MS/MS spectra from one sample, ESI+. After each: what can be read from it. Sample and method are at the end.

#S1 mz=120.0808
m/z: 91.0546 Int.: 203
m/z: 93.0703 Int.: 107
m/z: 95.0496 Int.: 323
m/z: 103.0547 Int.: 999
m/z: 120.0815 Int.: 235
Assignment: The ion is C8H10N+. (p = 1.00). RT 1.9 min.
Peaks:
91.0546 C7H7+ (loss of CH3N)
93.0703 C7H9+ (loss of HCN)
103.0547 C8H7+ (loss of NH3)
120.0815 precursor

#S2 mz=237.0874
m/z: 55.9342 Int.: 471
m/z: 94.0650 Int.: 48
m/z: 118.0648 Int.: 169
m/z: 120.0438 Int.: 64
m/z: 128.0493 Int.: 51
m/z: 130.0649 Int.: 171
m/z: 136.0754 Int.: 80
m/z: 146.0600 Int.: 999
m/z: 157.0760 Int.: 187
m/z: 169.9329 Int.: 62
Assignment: C11H13N2O4+; most likely C11H12N2O4 as [M+H]+. No structure assigned. (p = 0.90). RT 1.9 min.
Peaks:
94.0650 C6H8N+ (loss of C5H5NO4)
118.0648 C8H8N+ (loss of C3H5NO4)
120.0438 C7H6NO+ (loss of C4H7NO3)
128.0493 C9H6N+ (loss of C2H7NO4)
130.0649 C9H8N+ (loss of C2H5NO4)
136.0754 C8H10NO+ (loss of C3H3NO3)
146.0600 C9H8NO+ (loss of C2H5NO3)
157.0760 C10H9N2+ (loss of CH4O4)
Possible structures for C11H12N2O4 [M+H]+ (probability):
O=C(O)C1CC2(OO)c3ccccc3NC2N1: 0.21
NC(CC12OOC1Nc1ccccc12)C(=O)O: 0.11
Formylkynurenine, NC(CC(=O)c1ccccc1NC=O)C(=O)O: 0.08
O=C(O)C1CC2c3ccccc3N(O)C2(O)N1: 0.07
2-amino-3-[(3S)-3-hydroperoxyindol-3-yl]propanoic acid, NC(CC1(OO)C=Nc2ccccc21)C(=O)O: 0.06
other: 0.47

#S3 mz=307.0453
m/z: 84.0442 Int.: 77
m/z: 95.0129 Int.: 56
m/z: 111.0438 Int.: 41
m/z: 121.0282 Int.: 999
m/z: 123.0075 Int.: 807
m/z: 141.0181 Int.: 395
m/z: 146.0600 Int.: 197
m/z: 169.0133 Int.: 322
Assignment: C14H11O8+; most likely C14H10O8 as [M+H]+. No structure assigned. (p = 0.93). RT 2.0 min.
Peaks:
95.0129 C5H3O2+
111.0438 C6H7O2+ (loss of C8H4O6)
121.0282 C7H5O2+ (loss of C7H6O6)
141.0181 C6H5O4+ (loss of C8H6O4)
169.0133 C7H5O5+ (loss of C7H6O3)

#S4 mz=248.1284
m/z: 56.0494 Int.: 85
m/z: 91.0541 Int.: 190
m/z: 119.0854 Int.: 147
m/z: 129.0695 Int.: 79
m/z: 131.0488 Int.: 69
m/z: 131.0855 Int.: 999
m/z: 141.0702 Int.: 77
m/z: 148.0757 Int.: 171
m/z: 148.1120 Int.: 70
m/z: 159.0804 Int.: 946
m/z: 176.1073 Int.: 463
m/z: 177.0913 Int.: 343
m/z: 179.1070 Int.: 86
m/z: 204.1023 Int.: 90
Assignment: C14H18NO3+; most likely C14H17NO3 as [M+H]+. No structure assigned. (p = 0.71). RT 2.1 min.
Peaks:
56.0494 C3H6N+ (loss of C11H12O3)
91.0541 C7H7+ (loss of C7H11NO3)
119.0854 C9H11+ (loss of C5H7NO3)
129.0695 C10H9+ (loss of C4H9NO3)
131.0488 C9H7O+ (loss of C5H11NO2)
131.0855 C10H11+ (loss of C4H7NO3)
141.0702 C11H9+ (loss of C3H9NO3)
148.0757 C9H10NO+ (loss of C5H8O2)
148.1120 C10H14N+ (loss of C4H4O3)
159.0804 C11H11O+ (loss of C3H7NO2)
176.1073 C11H14NO+ (loss of C3H4O2)
177.0913 C11H13O2+ (loss of C3H5NO)
179.1070 C11H15O2+ (loss of C3H3NO)
204.1023 C12H14NO2+ (loss of C2H4O)

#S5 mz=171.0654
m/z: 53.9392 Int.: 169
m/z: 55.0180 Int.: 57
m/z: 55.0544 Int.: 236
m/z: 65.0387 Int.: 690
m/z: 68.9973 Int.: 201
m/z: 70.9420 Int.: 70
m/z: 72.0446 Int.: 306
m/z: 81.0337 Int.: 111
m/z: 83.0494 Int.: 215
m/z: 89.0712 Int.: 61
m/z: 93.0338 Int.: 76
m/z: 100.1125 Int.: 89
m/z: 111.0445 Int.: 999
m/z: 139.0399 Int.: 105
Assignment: C8H11O4+; most likely C8H10O4 as [M+H]+. No structure assigned. (p = 0.99). RT 2.1 min.
Peaks:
55.0180 C3H3O+ (loss of C5H8O3)
55.0544 C4H7+ (loss of C4H4O4)
65.0387 C5H5+ (loss of C3H6O4)
68.9973 C3HO2+ (loss of C5H10O2)
81.0337 C5H5O+ (loss of C3H6O3)
83.0494 C5H7O+ (loss of C3H4O3)
93.0338 C6H5O+ (loss of C2H6O3)
111.0445 C6H7O2+ (loss of C2H4O2)

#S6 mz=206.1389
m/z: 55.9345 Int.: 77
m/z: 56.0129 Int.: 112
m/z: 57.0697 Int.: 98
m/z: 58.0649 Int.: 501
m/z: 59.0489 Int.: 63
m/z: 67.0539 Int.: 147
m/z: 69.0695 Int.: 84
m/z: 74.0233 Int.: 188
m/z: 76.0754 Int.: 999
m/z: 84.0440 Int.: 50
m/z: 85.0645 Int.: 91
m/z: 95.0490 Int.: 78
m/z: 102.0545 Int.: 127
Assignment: Formula C9H19NO4, ion [M+H]+. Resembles Dexpanthenol (CC(C)(CO)C(O)C(=O)NCCCO) but not peak for peak; possibly an isomer. (Lipids and lipid-like molecules > Fatty Acyls). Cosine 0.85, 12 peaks. RT 2.2 min.
Peaks:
56.0129 C2H2NO+ (loss of C7H18O3)
57.0697 C4H9+ (loss of C5H11NO4)
58.0649 C3H8N+ (loss of C6H12O4)
59.0489 C3H7O+ (loss of C6H13NO3)
67.0539 C5H7+ (loss of C4H13NO4)
69.0695 C5H9+ (loss of C4H11NO4)
74.0233 C2H4NO2+ (loss of C7H16O2)
76.0754 C3H10NO+ (loss of C6H10O3)
84.0440 C4H6NO+ (loss of C5H14O3)
85.0645 C5H9O+ (loss of C4H11NO3)
95.0490 C6H7O+ (loss of C3H13NO3)
102.0545 C4H8NO2+ (loss of C5H12O2)

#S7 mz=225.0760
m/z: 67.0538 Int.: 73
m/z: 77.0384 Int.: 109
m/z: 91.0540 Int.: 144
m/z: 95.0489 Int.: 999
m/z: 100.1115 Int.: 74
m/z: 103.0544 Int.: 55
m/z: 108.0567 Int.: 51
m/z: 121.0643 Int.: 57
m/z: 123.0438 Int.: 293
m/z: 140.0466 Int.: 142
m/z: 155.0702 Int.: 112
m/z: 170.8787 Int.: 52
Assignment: C11H13O5+; most likely C11H12O5 as [M+H]+. No structure assigned. (p = 0.97). RT 2.3 min.
Peaks:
67.0538 C5H7+ (loss of C6H6O5)
77.0384 C6H5+ (loss of C5H8O5)
91.0540 C7H7+ (loss of C4H6O5)
95.0489 C6H7O+ (loss of C5H6O4)
103.0544 C8H7+ (loss of C3H6O5)
121.0643 C8H9O+ (loss of C3H4O4)
123.0438 C7H7O2+ (loss of C4H6O3)
140.0466 C7H8O3+•
155.0702 C8H11O3+ (loss of C3H2O2)
Possible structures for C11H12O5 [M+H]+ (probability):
COc1cc(C=O)cc(OC)c1OC(C)=O: 0.30
other: 0.70

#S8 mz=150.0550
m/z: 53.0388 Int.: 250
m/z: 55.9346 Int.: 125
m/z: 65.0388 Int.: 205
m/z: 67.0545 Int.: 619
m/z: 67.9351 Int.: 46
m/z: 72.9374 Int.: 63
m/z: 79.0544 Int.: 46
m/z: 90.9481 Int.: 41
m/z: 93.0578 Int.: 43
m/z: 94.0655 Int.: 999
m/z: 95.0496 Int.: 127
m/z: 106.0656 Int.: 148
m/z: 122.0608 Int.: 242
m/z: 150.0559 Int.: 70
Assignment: C8H9NO3, seen as [M+H-H2O]+. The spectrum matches Pyridoxal, Cc1ncc(CO)c(C=O)c1O (MSI level 2). Belongs to Organoheterocyclic compounds / Pyridines and derivatives. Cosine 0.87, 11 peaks. RT 2.3 min.
Peaks:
53.0388 C4H5+ (loss of C4H3NO2)
65.0388 C5H5+ (loss of C3H3NO2)
67.0545 C5H7+ (loss of C3HNO2)
79.0544 C6H7+ (loss of C2HNO2)
94.0655 C6H8N+ (loss of C2O2)
95.0496 C6H7O+ (loss of C2HNO)
106.0656 C7H8N+ (loss of CO2)
122.0608 C7H8NO+ (loss of CO)
150.0559 precursor

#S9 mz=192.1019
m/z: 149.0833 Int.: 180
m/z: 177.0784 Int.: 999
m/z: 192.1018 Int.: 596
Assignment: The ion is C11H14NO2+. (p = 0.99). RT 2.4 min.
Peaks:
149.0833 C9H11NO+•
177.0784 C10H11NO2+•
192.1018 precursor

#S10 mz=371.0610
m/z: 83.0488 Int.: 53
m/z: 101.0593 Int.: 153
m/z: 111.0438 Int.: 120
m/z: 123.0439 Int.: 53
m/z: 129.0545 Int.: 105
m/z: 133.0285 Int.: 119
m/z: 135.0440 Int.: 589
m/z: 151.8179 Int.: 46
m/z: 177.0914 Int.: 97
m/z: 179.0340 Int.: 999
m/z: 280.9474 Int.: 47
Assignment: The ion is C15H15O11+. (p = 0.99). RT 2.4 min.
Peaks:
83.0488 C5H7O+
101.0593 C5H9O2+
111.0438 C6H7O2+
123.0439 C7H7O2+
129.0545 C6H9O3+
133.0285 C8H5O2+
135.0440 C8H7O2+
177.0914 C11H13O2+ (loss of C4H2O9)
179.0340 C9H7O4+ (loss of C6H8O7)

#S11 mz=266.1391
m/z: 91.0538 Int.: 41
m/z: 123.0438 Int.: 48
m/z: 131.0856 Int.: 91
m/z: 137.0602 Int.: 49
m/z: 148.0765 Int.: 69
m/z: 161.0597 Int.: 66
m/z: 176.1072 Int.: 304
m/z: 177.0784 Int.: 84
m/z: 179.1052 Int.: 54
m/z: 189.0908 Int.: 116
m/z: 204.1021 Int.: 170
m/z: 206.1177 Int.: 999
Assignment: The ion is C14H20NO4+. (p = 0.99). RT 2.4 min.
Peaks:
91.0538 C7H7+ (loss of C7H13NO4)
123.0438 C7H7O2+ (loss of C7H13NO2)
131.0856 C10H11+ (loss of C4H9NO4)
137.0602 C8H9O2+ (loss of C6H11NO2)
161.0597 C10H9O2+ (loss of C4H11NO2)
176.1072 C11H14NO+ (loss of C3H6O3)
189.0908 C12H13O2+ (loss of C2H7NO2)
204.1021 C12H14NO2+ (loss of C2H6O2)
206.1177 C12H16NO2+ (loss of C2H4O2)

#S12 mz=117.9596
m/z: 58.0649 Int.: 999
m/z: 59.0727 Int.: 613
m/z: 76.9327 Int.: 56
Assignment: No confident match or formula. RT 2.5 min.

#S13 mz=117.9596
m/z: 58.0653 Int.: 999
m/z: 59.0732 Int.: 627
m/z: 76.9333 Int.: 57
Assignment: No confident match or formula. RT 2.6 min.

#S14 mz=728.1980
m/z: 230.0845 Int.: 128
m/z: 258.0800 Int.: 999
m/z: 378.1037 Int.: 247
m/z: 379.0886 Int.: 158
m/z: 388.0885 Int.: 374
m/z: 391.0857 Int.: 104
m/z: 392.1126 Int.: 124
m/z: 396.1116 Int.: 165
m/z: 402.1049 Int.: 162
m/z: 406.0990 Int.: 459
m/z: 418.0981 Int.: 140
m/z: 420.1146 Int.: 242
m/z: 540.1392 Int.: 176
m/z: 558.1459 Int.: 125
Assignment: Unknown. RT 2.7 min.

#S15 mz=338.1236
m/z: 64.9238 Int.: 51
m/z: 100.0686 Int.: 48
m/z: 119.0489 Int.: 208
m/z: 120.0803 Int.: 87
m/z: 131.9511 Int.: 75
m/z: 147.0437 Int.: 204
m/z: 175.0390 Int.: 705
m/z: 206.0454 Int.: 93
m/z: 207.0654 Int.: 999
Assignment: The ion is C16H20NO7+. (p = 1.00). RT 2.8 min.
Peaks:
119.0489 C8H7O+
120.0803 C8H10N+
147.0437 C9H7O2+ (loss of C7H13NO5)
175.0390 C10H7O3+ (loss of C6H13NO4)
207.0654 C11H11O4+ (loss of C5H9NO3)

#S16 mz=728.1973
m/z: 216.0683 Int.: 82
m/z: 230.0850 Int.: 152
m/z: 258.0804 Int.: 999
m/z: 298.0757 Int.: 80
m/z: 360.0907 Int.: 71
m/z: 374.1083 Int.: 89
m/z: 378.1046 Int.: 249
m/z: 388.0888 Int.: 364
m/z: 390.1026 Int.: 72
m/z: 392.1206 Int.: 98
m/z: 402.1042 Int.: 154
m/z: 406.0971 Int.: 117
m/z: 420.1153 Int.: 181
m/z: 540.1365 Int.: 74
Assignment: No confident match or formula. RT 2.8 min.

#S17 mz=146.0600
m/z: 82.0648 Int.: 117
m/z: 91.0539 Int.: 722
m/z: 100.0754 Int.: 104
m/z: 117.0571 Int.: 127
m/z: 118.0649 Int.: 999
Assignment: The ion is C9H8NO+. Possibly formed in the source. (p = 1.00). RT 2.8 min.
Peaks:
91.0539 C7H7+ (loss of C2HNO)
117.0571 C8H7N+•
118.0649 C8H8N+ (loss of CO)

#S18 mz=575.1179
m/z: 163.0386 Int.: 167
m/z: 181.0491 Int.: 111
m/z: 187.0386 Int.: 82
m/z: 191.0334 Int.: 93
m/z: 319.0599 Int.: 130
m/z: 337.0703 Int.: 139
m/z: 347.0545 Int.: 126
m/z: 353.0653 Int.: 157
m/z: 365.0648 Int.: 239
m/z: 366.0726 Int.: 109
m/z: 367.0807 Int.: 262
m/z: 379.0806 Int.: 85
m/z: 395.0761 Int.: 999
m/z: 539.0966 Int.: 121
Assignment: The ion is C30H23O12+. (p = 1.00). RT 2.9 min.
Peaks:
163.0386 C9H7O3+
181.0491 C9H9O4+
187.0386 C11H7O3+
191.0334 C10H7O4+
319.0599 C19H11O5+
337.0703 C19H13O6+
347.0545 C20H11O6+
353.0653 C19H13O7+
365.0648 C20H13O7+
366.0726 C20H14O7+•
367.0807 C20H15O7+
379.0806 C21H15O7+ (loss of C9H8O5)
395.0761 C21H15O8+ (loss of C9H8O4)
539.0966 C30H19O10+ (loss of 2 H2O)

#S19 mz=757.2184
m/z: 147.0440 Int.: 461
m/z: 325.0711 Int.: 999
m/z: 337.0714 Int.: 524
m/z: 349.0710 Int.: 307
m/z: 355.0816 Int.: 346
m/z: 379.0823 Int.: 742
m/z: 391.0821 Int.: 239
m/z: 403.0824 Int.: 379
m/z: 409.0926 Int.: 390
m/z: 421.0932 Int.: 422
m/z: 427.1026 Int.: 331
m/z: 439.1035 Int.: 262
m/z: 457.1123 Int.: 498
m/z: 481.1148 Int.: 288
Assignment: The ion is C33H41O20+. (p = 1.00). RT 3.0 min.
Peaks:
147.0440 C9H7O2+
325.0711 C18H13O6+
337.0714 C19H13O6+
349.0710 C20H13O6+
355.0816 C19H15O7+
409.0926 C22H17O8+
427.1026 C22H19O9+
457.1123 C23H21O10+

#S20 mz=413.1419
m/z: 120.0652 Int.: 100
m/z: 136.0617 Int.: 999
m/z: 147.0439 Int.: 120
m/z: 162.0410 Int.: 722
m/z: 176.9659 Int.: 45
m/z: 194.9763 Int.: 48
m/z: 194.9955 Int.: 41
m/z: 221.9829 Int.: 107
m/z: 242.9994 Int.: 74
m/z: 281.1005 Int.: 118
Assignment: Level 3: C15H20N6O8 | [M+H]+ | N6-Threonylcarbamoyladenosine or isomer | C(=O)(Nc1ncnc2c1ncn2C1OC(CO)C(O)C1O)NC(C(=O)O)C(C)O. Class: Nucleosides, nucleotides, and analogues / Purine nucleosides. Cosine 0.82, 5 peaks. RT 3.0 min.
Peaks:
120.0652 C4H10NO3+
136.0617 C5H6N5+
162.0410 C6H4N5O+

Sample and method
Source: Piper
Instrument: Orbitrap ID-X
Study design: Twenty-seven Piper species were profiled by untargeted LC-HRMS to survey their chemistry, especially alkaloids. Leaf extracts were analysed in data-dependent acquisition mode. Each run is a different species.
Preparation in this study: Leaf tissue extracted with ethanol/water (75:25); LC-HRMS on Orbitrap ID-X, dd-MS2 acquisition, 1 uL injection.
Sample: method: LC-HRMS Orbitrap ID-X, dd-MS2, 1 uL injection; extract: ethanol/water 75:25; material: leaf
Data set: Piper Plants LC-HRMS Screening
Tags: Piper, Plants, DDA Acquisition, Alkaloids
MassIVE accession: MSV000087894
